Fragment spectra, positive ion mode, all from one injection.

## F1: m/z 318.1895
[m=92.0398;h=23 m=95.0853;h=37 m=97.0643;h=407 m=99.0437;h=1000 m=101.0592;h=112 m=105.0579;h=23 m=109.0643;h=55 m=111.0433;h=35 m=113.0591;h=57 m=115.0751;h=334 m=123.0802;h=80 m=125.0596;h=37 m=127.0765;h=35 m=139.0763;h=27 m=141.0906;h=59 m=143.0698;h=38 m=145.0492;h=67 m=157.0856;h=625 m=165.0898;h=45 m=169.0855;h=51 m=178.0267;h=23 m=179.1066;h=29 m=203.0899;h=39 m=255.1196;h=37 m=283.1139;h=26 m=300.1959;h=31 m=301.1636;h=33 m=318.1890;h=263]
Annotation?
Ion formula C15H28NO6+; adduct and structure open. tR 5 s.
Peak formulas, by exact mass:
  97.0643 C6H9O+
  99.0437 C5H7O2+
  101.0592 C5H9O2+
  109.0643 C7H9O+
  113.0591 C6H9O2+
  115.0751 C6H11O2+
  123.0802 C8H11O+
  141.0906 C8H13O2+
  145.0492 C6H9O4+
  157.0856 C8H13O3+
  165.0898 C10H13O2+
  169.0855 C9H13O3+
  318.1890 C15H28NO6+ precursor

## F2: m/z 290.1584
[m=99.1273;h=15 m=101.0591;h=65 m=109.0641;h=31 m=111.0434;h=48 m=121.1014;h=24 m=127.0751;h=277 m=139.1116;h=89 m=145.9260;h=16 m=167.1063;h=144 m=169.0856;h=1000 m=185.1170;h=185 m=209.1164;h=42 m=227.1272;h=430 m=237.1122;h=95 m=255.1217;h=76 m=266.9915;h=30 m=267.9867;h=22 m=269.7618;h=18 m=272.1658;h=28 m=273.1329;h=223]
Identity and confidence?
Ion formula C13H24NO6+; adduct and structure open. tR 10 s.
Peak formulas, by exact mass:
  101.0591 C5H9O2+
  111.0434 C6H7O2+
  127.0751 C7H11O2+
  139.1116 C9H15O+
  167.1063 C10H15O2+
  169.0856 C9H13O3+
  185.1170 C10H17O3+
  209.1164 C12H17O3+
  227.1272 C12H19O4+
  237.1122 C13H17O4+
  255.1217 C13H19O5+
  273.1329 C13H21O6+

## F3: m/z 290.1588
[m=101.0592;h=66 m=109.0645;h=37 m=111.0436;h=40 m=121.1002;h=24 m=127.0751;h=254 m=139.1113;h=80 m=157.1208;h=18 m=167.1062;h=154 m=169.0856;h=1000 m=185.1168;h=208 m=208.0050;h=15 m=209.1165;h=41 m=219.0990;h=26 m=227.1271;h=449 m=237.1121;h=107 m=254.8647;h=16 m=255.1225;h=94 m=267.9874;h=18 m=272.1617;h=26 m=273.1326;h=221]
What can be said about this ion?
C13H24NO6+; most likely C13H20O6 as [M+NH4]+. No structure assigned. tR 22 s.
Chance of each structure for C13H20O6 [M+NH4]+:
  6,8-dioxotridecanedioic acid, O=C(O)CCCCC(=O)CC(=O)CCCCC(=O)O: 0.05
  CCC1CC(=O)OC(C)CC(=O)OC(C)CC(=O)O1: 0.03
  CC(C)(CC(=O)CC(=O)CC(C)(C)C(=O)O)C(=O)O (in silico): 0.03
  other: 0.89
Peak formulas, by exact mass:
  101.0592 C5H9O2+
  127.0751 C7H11O2+
  139.1113 C9H15O+
  167.1062 C10H15O2+
  169.0856 C9H13O3+
  185.1168 C10H17O3+
  209.1165 C12H17O3+
  227.1271 C12H19O4+
  237.1121 C13H17O4+
  255.1225 C13H19O5+
  273.1326 C13H21O6+

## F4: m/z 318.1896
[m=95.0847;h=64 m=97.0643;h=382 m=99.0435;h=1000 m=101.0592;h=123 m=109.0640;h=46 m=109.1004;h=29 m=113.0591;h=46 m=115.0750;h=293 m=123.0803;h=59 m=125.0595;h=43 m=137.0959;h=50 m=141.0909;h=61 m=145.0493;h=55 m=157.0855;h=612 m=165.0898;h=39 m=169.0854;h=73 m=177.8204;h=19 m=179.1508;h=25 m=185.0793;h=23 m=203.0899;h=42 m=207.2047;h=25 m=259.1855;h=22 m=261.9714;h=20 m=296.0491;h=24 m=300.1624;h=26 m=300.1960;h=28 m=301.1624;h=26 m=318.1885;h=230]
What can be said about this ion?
Ion formula C15H28NO6+; adduct and structure open. tR 29 s.
Peak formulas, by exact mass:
  95.0847 C7H11+
  97.0643 C6H9O+
  99.0435 C5H7O2+
  101.0592 C5H9O2+
  109.0640 C7H9O+
  113.0591 C6H9O2+
  115.0750 C6H11O2+
  123.0803 C8H11O+
  125.0595 C7H9O2+
  137.0959 C9H13O+
  141.0909 C8H13O2+
  145.0493 C6H9O4+
  157.0855 C8H13O3+
  169.0854 C9H13O3+
  203.0899 C9H15O5+
  318.1885 C15H28NO6+ precursor

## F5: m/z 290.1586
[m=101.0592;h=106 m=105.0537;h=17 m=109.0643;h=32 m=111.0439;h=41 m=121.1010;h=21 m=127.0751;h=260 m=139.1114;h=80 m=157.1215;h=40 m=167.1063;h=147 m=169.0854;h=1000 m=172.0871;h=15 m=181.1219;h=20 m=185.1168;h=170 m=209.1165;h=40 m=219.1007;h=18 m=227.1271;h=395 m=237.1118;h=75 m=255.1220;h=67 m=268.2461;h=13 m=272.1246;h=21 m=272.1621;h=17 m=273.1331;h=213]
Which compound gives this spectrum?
Ion formula C13H24NO6+; adduct and structure open. tR 34 s.
Peak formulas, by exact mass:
  101.0592 C5H9O2+
  111.0439 C6H7O2+
  127.0751 C7H11O2+
  139.1114 C9H15O+
  167.1063 C10H15O2+
  169.0854 C9H13O3+
  185.1168 C10H17O3+
  209.1165 C12H17O3+
  227.1271 C12H19O4+
  237.1118 C13H17O4+
  255.1220 C13H19O5+
  273.1331 C13H21O6+

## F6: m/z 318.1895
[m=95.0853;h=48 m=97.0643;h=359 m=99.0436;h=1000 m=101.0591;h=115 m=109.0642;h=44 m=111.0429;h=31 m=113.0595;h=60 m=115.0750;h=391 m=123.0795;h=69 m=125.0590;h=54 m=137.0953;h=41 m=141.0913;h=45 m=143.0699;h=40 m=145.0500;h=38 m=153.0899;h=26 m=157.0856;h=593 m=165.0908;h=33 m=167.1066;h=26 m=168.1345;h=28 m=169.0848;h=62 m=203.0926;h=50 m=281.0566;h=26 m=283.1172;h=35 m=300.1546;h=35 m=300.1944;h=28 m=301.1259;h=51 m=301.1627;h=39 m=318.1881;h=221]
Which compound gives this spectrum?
C15H28NO6+; most likely C15H24O6 as [M+NH4]+. No structure assigned. tR 42 s.
Peak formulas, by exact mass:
  95.0853 C7H11+
  97.0643 C6H9O+
  99.0436 C5H7O2+
  101.0591 C5H9O2+
  109.0642 C7H9O+
  113.0595 C6H9O2+
  115.0750 C6H11O2+
  123.0795 C8H11O+
  125.0590 C7H9O2+
  137.0953 C9H13O+
  141.0913 C8H13O2+
  157.0856 C8H13O3+
  169.0848 C9H13O3+
  318.1881 C15H28NO6+ precursor

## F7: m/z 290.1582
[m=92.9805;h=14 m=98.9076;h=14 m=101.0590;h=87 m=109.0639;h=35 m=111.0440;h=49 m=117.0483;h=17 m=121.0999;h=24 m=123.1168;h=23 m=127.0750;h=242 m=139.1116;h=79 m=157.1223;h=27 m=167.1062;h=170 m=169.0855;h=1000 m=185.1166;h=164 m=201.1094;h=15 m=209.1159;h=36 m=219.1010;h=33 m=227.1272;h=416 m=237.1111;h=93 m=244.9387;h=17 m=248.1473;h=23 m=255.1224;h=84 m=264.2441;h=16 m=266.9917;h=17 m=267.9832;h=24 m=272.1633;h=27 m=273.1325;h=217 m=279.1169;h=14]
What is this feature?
Ion formula C13H24NO6+; adduct and structure open. tR 47 s.
Peak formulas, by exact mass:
  101.0590 C5H9O2+
  111.0440 C6H7O2+
  127.0750 C7H11O2+
  139.1116 C9H15O+
  167.1062 C10H15O2+
  169.0855 C9H13O3+
  185.1166 C10H17O3+
  227.1272 C12H19O4+
  237.1111 C13H17O4+
  255.1224 C13H19O5+
  273.1325 C13H21O6+

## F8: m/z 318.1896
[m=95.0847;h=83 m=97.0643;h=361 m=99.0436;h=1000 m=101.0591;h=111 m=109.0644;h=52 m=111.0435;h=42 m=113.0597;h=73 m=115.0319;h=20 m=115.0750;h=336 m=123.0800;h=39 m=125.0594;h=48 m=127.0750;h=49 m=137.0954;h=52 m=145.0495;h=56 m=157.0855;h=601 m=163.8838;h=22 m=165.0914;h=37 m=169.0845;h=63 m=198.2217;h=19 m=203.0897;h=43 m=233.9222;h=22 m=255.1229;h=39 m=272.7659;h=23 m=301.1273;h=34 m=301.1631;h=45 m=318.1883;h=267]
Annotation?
Ion formula C15H28NO6+; adduct and structure open. tR 54 s.
Peak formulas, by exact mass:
  95.0847 C7H11+
  97.0643 C6H9O+
  99.0436 C5H7O2+
  101.0591 C5H9O2+
  109.0644 C7H9O+
  111.0435 C6H7O2+
  113.0597 C6H9O2+
  115.0750 C6H11O2+
  125.0594 C7H9O2+
  127.0750 C7H11O2+
  137.0954 C9H13O+
  145.0495 C6H9O4+
  157.0855 C8H13O3+
  169.0845 C9H13O3+
  301.1631 C15H25O6+
  318.1883 C15H28NO6+ precursor

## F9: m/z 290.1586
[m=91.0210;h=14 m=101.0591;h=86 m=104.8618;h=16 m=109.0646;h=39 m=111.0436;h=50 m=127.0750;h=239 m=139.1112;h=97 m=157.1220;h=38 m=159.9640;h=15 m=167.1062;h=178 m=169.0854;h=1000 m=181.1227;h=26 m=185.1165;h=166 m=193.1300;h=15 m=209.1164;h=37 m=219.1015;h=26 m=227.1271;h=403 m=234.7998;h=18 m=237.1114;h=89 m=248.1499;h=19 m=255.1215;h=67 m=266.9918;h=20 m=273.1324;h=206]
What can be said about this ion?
Ion formula C13H24NO6+; adduct and structure open. tR 59 s.
Peak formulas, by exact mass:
  101.0591 C5H9O2+
  111.0436 C6H7O2+
  127.0750 C7H11O2+
  139.1112 C9H15O+
  167.1062 C10H15O2+
  169.0854 C9H13O3+
  185.1165 C10H17O3+
  227.1271 C12H19O4+
  237.1114 C13H17O4+
  255.1215 C13H19O5+
  273.1324 C13H21O6+

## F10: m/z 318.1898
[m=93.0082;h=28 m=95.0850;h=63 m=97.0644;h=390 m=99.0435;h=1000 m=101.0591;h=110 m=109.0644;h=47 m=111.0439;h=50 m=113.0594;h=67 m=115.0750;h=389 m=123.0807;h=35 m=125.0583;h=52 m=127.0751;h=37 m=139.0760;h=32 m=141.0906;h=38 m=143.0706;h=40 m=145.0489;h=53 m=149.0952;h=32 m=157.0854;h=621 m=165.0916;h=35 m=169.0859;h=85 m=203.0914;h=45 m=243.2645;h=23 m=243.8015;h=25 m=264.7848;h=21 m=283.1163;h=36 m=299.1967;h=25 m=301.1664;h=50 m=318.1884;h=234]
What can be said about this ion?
C15H28NO6+; most likely C15H24O6 as [M+NH4]+. No structure assigned. tR 65 s.
Peak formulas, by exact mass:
  95.0850 C7H11+
  97.0644 C6H9O+
  99.0435 C5H7O2+
  101.0591 C5H9O2+
  109.0644 C7H9O+
  111.0439 C6H7O2+
  113.0594 C6H9O2+
  115.0750 C6H11O2+
  143.0706 C7H11O3+
  145.0489 C6H9O4+
  157.0854 C8H13O3+
  169.0859 C9H13O3+
  203.0914 C9H15O5+
  318.1884 C15H28NO6+ precursor

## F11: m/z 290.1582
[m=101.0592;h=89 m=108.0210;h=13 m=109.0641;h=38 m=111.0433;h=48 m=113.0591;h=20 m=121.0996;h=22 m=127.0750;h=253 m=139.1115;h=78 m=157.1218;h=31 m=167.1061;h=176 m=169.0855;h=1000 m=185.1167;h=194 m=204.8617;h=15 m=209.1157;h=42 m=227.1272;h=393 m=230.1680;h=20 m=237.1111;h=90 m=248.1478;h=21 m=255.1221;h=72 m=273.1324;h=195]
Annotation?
Ion formula C13H24NO6+; adduct and structure open. tR 73 s.
Peak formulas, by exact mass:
  101.0592 C5H9O2+
  111.0433 C6H7O2+
  127.0750 C7H11O2+
  139.1115 C9H15O+
  167.1061 C10H15O2+
  169.0855 C9H13O3+
  185.1167 C10H17O3+
  209.1157 C12H17O3+
  227.1272 C12H19O4+
  237.1111 C13H17O4+
  255.1221 C13H19O5+
  273.1324 C13H21O6+

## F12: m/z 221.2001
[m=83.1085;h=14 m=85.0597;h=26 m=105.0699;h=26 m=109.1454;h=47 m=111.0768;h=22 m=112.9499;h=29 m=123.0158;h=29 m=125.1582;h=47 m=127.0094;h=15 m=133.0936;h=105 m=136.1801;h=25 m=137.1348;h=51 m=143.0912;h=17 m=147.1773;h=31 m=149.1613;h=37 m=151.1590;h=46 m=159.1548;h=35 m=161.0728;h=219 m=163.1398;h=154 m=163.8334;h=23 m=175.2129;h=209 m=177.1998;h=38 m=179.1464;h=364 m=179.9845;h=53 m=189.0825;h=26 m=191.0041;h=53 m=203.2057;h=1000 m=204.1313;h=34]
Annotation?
Unassigned. tR 75 s.

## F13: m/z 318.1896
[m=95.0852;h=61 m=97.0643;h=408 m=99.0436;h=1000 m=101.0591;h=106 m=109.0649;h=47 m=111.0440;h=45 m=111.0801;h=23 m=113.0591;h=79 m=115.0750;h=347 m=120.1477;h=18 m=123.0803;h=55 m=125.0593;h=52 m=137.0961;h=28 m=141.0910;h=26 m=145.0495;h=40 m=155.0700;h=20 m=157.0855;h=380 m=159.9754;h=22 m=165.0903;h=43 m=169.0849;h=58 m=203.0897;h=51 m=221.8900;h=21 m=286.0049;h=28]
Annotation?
C15H28NO6+; most likely C15H24O6 as [M+NH4]+. No structure assigned. tR 78 s.
Peak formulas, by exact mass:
  95.0852 C7H11+
  97.0643 C6H9O+
  99.0436 C5H7O2+
  101.0591 C5H9O2+
  109.0649 C7H9O+
  111.0440 C6H7O2+
  113.0591 C6H9O2+
  115.0750 C6H11O2+
  123.0803 C8H11O+
  125.0593 C7H9O2+
  157.0855 C8H13O3+
  165.0903 C10H13O2+
  169.0849 C9H13O3+

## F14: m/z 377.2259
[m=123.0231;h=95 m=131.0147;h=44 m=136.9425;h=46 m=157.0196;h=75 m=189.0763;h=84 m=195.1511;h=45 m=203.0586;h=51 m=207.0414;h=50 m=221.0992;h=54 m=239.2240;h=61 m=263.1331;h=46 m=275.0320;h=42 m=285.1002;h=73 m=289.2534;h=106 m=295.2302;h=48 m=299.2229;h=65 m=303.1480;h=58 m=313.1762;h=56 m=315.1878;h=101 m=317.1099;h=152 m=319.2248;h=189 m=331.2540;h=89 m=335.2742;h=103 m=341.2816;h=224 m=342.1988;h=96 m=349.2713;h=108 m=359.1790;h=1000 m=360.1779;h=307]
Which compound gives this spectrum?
No confident match or formula. tR 82 s.

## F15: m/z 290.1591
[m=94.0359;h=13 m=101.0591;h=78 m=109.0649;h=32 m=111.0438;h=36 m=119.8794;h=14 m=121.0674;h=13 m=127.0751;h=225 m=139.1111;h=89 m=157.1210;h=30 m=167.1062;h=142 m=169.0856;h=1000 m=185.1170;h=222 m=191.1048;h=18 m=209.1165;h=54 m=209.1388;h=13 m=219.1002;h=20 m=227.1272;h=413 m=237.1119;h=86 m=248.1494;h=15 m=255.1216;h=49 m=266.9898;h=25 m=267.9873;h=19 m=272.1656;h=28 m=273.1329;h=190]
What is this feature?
C13H24NO6+; most likely C13H20O6 as [M+NH4]+. No structure assigned. tR 84 s.
Chance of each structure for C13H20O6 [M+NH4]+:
  6,8-dioxotridecanedioic acid, O=C(O)CCCCC(=O)CC(=O)CCCCC(=O)O: 0.05
  CCC1CC(=O)OC(C)CC(=O)OC(C)CC(=O)O1: 0.03
  CC(C)(CC(=O)CC(=O)CC(C)(C)C(=O)O)C(=O)O (in silico): 0.03
  other: 0.89
Peak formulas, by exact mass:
  101.0591 C5H9O2+
  127.0751 C7H11O2+
  139.1111 C9H15O+
  167.1062 C10H15O2+
  169.0856 C9H13O3+
  185.1170 C10H17O3+
  209.1165 C12H17O3+
  227.1272 C12H19O4+
  237.1119 C13H17O4+
  255.1216 C13H19O5+
  273.1329 C13H21O6+

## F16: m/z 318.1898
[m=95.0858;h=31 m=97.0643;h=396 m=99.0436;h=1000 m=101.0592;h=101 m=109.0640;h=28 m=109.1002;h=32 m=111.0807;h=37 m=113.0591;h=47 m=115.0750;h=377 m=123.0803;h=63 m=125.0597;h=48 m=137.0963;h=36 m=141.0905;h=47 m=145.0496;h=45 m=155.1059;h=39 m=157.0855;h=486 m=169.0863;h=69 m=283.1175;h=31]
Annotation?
C15H28NO6+; most likely C15H24O6 as [M+NH4]+. No structure assigned. tR 92 s.
Peak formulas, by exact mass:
  97.0643 C6H9O+
  99.0436 C5H7O2+
  101.0592 C5H9O2+
  113.0591 C6H9O2+
  115.0750 C6H11O2+
  123.0803 C8H11O+
  125.0597 C7H9O2+
  141.0905 C8H13O2+
  145.0496 C6H9O4+
  157.0855 C8H13O3+
  169.0863 C9H13O3+

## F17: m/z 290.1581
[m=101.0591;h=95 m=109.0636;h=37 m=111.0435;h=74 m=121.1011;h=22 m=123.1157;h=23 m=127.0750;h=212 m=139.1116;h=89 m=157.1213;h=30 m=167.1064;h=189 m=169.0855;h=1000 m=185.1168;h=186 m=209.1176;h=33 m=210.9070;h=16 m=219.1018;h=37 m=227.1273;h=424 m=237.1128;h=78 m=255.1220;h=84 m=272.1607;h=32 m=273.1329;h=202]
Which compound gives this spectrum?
Ion formula C13H24NO6+; adduct and structure open. tR 98 s.
Peak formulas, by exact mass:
  101.0591 C5H9O2+
  111.0435 C6H7O2+
  127.0750 C7H11O2+
  139.1116 C9H15O+
  167.1064 C10H15O2+
  169.0855 C9H13O3+
  185.1168 C10H17O3+
  227.1273 C12H19O4+
  255.1220 C13H19O5+
  273.1329 C13H21O6+

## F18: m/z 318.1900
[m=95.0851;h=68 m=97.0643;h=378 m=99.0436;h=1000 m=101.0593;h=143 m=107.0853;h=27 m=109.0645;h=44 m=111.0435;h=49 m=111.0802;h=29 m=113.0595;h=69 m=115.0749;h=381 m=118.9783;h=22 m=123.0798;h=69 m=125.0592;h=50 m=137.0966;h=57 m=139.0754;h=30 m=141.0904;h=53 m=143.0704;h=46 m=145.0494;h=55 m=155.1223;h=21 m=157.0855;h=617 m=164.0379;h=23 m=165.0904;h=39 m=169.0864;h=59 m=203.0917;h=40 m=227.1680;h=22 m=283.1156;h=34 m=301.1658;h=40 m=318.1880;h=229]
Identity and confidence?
C15H28NO6+; most likely C15H24O6 as [M+NH4]+. No structure assigned. tR 104 s.
Peak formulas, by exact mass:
  95.0851 C7H11+
  97.0643 C6H9O+
  99.0436 C5H7O2+
  101.0593 C5H9O2+
  109.0645 C7H9O+
  111.0435 C6H7O2+
  113.0595 C6H9O2+
  115.0749 C6H11O2+
  123.0798 C8H11O+
  125.0592 C7H9O2+
  137.0966 C9H13O+
  141.0904 C8H13O2+
  143.0704 C7H11O3+
  145.0494 C6H9O4+
  157.0855 C8H13O3+
  169.0864 C9H13O3+
  318.1880 C15H28NO6+ precursor

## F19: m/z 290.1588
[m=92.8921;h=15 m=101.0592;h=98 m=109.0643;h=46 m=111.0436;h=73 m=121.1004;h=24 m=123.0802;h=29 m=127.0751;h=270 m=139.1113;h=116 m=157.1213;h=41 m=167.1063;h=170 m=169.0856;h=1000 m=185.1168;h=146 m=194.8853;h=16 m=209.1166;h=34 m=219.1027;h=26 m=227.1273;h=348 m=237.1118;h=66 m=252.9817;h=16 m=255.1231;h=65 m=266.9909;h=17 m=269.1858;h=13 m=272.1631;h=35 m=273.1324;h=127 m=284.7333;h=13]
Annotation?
C13H24NO6+; most likely C13H20O6 as [M+NH4]+. No structure assigned. tR 109 s.
Chance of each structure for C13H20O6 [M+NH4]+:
  6,8-dioxotridecanedioic acid, O=C(O)CCCCC(=O)CC(=O)CCCCC(=O)O: 0.05
  CCC1CC(=O)OC(C)CC(=O)OC(C)CC(=O)O1: 0.03
  CC(C)(CC(=O)CC(=O)CC(C)(C)C(=O)O)C(=O)O (in silico): 0.03
  other: 0.89
Peak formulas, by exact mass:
  101.0592 C5H9O2+
  109.0643 C7H9O+
  111.0436 C6H7O2+
  127.0751 C7H11O2+
  139.1113 C9H15O+
  157.1213 C9H17O2+
  167.1063 C10H15O2+
  169.0856 C9H13O3+
  185.1168 C10H17O3+
  227.1273 C12H19O4+
  237.1118 C13H17O4+
  273.1324 C13H21O6+

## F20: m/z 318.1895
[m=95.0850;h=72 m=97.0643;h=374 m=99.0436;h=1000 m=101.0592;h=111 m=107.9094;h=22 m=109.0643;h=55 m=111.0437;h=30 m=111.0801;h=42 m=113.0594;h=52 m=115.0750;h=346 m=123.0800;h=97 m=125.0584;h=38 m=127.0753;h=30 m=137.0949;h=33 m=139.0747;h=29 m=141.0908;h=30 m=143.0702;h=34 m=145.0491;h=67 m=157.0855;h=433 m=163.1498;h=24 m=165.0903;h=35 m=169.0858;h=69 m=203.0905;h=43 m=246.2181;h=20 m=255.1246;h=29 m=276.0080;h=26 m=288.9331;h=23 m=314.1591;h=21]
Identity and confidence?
C15H28NO6+; most likely C15H24O6 as [M+NH4]+. No structure assigned. tR 117 s.
Peak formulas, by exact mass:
  95.0850 C7H11+
  97.0643 C6H9O+
  99.0436 C5H7O2+
  101.0592 C5H9O2+
  109.0643 C7H9O+
  111.0801 C7H11O+
  113.0594 C6H9O2+
  115.0750 C6H11O2+
  123.0800 C8H11O+
  145.0491 C6H9O4+
  157.0855 C8H13O3+
  169.0858 C9H13O3+
  203.0905 C9H15O5+

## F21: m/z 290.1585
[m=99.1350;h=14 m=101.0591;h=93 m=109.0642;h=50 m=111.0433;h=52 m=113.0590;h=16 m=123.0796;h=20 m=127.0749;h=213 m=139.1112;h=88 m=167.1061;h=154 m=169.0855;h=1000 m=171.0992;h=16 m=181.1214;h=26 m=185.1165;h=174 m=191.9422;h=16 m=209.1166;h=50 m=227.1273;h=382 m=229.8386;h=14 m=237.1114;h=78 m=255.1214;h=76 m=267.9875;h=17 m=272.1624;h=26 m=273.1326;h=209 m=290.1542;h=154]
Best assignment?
Ion formula C13H24NO6+; adduct and structure open. tR 123 s.
Peak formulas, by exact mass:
  101.0591 C5H9O2+
  109.0642 C7H9O+
  111.0433 C6H7O2+
  127.0749 C7H11O2+
  139.1112 C9H15O+
  167.1061 C10H15O2+
  169.0855 C9H13O3+
  185.1165 C10H17O3+
  209.1166 C12H17O3+
  227.1273 C12H19O4+
  237.1114 C13H17O4+
  255.1214 C13H19O5+
  273.1326 C13H21O6+

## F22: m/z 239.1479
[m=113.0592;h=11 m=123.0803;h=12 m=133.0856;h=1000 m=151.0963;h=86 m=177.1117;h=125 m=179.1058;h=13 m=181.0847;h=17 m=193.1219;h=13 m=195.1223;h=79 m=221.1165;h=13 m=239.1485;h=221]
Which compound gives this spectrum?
pentaethylene glycol, OCCOCCOCCOCCOCCO; C10H22O6, [M+H]+. No standard was run. Likely class: Organooxygen compounds. tR 145 s.
Chance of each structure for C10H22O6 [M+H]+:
  pentaethylene glycol, OCCOCCOCCOCCOCCO: 0.93
  other: 0.07
Peak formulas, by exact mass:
  133.0856 C6H13O3+
  151.0963 C6H15O4+
  177.1117 C8H17O4+
  195.1223 C8H19O5+
  239.1485 C10H23O6+ precursor

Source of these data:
MS platform: LTQ Velos ETD
Study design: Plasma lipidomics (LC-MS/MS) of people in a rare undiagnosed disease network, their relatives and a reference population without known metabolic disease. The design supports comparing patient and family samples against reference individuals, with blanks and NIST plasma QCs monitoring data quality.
Method: LC-MS/MS lipidomics positive mode
Run type: pooled QC
Dataset: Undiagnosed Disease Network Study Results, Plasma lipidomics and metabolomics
